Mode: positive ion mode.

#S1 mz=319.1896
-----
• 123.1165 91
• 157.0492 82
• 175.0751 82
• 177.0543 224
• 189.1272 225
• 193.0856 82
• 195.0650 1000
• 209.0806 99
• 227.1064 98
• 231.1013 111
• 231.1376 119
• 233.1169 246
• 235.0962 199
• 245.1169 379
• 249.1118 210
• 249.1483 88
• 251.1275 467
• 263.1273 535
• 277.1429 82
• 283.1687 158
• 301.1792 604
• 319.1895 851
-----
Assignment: Composition C19H27O4+; not identified further. RT 2.9 min.
Assigned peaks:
  123.1165 = C9H15+ (loss of C10H12O4)
  157.0492 = C7H9O4+ (loss of C12H18)
  175.0751 = C11H11O2+ (loss of C8H16O2)
  177.0543 = C10H9O3+ (loss of C9H18O)
  189.1272 = C13H17O+ (loss of C6H10O3)
  193.0856 = C11H13O3+ (loss of C8H14O)
  195.0650 = C10H11O4+ (loss of C9H16)
  209.0806 = C11H13O4+ (loss of C8H14)
  231.1013 = C14H15O3+ (loss of C5H12O)
  231.1376 = C15H19O2+ (loss of C4H8O2)
  233.1169 = C14H17O3+ (loss of C5H10O)
  235.0962 = C13H15O4+ (loss of C6H12)
  245.1169 = C15H17O3+ (loss of C4H10O)
  249.1118 = C14H17O4+ (loss of C5H10)
  249.1483 = C15H21O3+ (loss of C4H6O)
  251.1275 = C14H19O4+ (loss of C5H8)
  263.1273 = C15H19O4+ (loss of C4H8)
  277.1429 = C16H21O4+ (loss of C3H6)
  283.1687 = C19H23O2+ (loss of 2 H2O)
  301.1792 = C19H25O3+ (loss of H2O)
  319.1895 = precursor

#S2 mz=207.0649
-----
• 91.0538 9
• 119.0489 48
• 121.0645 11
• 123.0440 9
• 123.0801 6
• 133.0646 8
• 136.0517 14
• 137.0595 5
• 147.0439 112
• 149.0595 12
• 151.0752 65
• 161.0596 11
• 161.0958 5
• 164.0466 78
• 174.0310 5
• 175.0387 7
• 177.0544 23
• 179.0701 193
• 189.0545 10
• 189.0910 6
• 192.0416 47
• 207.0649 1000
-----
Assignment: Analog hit: 1-acetyl-2,4-dimethoxybenzene | COc1ccc(C(C)=O)c(OC)c1 | [M+H-H2O]+ | delta +43.9898 | +CO2. That gives C11H11O4+. The scaffold is a hypothesis. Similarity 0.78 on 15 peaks. RT 2.2 min.
Assigned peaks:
  91.0538 = C7H7+ (loss of C4H4O4)
  119.0489 = C8H7O+ (loss of C3H4O3)
  121.0645 = C8H9O+ (loss of C3H2O3)
  123.0440 = C7H7O2+ (loss of C4H4O2)
  133.0646 = C9H9O+ (loss of C2H2O3)
  147.0439 = C9H7O2+ (loss of C2H4O2)
  149.0595 = C9H9O2+ (loss of C2H2O2)
  151.0752 = C9H11O2+ (loss of C2O2)
  161.0596 = C10H9O2+ (loss of CH2O2)
  164.0466 = C9H8O3+•
  175.0387 = C10H7O3+ (loss of CH4O)
  177.0544 = C10H9O3+ (loss of CH2O)
  179.0701 = C10H11O3+ (loss of CO)
  189.0545 = C11H9O3+ (loss of H2O)
  192.0416 = C10H8O4+•
  207.0649 = precursor

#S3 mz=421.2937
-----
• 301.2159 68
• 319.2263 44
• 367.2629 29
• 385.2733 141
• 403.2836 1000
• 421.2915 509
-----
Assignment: Composition C25H41O5+; not identified further. RT 3.9 min.
Assigned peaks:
  301.2159 = C20H29O2+ (loss of C5H12O3)
  319.2263 = C20H31O3+ (loss of C5H10O2)
  385.2733 = C25H37O3+ (loss of 2 H2O)
  403.2836 = C25H39O4+ (loss of H2O)
  421.2915 = precursor

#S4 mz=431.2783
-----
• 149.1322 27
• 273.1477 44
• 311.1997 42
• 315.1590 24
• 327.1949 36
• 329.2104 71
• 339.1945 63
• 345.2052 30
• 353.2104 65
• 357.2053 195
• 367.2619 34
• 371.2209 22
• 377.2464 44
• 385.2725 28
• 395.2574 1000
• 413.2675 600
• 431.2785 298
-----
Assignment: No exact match. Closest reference: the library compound, CC1CC2OC3(OC2C(C)(C)O)C1C1(C)CCC24CC25CCC(O)C(C)(C)C5CC=C4C1(C)C3O ([M+H]+ 487.3418), shifted by -56.0626 (-C4H8). So [M+H]+ of C26H38O5. The scaffold is a hypothesis. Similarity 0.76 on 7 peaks. RT 3.8 min.
Assigned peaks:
  367.2619 = C25H35O2+ (loss of CH2O2 + H2O)
  377.2464 = C26H33O2+ (loss of 3 H2O)
  395.2574 = C26H35O3+ (loss of 2 H2O)
  413.2675 = C26H37O4+ (loss of H2O)
  431.2785 = precursor

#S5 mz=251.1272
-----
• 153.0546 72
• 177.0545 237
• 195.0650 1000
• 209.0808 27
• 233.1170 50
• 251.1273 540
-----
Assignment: Composition C14H19O4+; not identified further. RT 2.9 min.
Assigned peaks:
  153.0546 = C8H9O3+ (loss of C6H10O)
  177.0545 = C10H9O3+ (loss of C4H10O)
  195.0650 = C10H11O4+ (loss of C4H8)
  233.1170 = C14H17O3+ (loss of H2O)
  251.1273 = precursor

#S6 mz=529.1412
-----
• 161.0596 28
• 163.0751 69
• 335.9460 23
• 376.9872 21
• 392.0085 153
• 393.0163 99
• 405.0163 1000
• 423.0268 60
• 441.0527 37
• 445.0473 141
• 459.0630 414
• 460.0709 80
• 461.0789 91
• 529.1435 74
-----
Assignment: Unassigned. RT 3.1 min.

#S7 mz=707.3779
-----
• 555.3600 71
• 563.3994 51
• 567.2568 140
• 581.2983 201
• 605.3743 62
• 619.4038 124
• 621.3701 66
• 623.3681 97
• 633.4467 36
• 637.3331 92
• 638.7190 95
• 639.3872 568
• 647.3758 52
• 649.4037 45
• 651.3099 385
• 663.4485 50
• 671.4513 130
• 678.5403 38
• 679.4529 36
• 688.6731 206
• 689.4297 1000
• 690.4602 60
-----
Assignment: No confident match or formula. RT 4.5 min.

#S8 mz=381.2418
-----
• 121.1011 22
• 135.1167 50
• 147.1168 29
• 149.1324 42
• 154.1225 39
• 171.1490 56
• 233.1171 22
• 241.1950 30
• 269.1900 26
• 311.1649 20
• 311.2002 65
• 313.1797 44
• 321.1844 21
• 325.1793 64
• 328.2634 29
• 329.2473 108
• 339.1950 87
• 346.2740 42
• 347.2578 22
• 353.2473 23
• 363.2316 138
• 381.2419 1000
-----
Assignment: Composition C25H33O3+; not identified further. RT 3.8 min.
Assigned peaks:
  121.1011 = C9H13+
  135.1167 = C10H15+
  147.1168 = C11H15+
  149.1324 = C11H17+
  233.1171 = C14H17O3+ (loss of C11H16)
  241.1950 = C18H25+ (loss of C7H8O3)
  269.1900 = C19H25O+ (loss of C6H8O2)
  311.2002 = C21H27O2+ (loss of C4H6O)
  313.1797 = C20H25O3+ (loss of C5H8)
  321.1844 = C22H25O2+ (loss of C3H8O)
  325.1793 = C21H25O3+ (loss of C4H8)
  339.1950 = C22H27O3+ (loss of C3H6)
  353.2473 = C24H33O2+ (loss of CO)
  363.2316 = C25H31O2+ (loss of H2O)
  381.2419 = precursor

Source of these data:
Source given for the study: soil microbial community
Acquired on: LTQ Orbitrap Velos Pro
Time: 10 min after wet-up
Material: arid grassland soil
Method: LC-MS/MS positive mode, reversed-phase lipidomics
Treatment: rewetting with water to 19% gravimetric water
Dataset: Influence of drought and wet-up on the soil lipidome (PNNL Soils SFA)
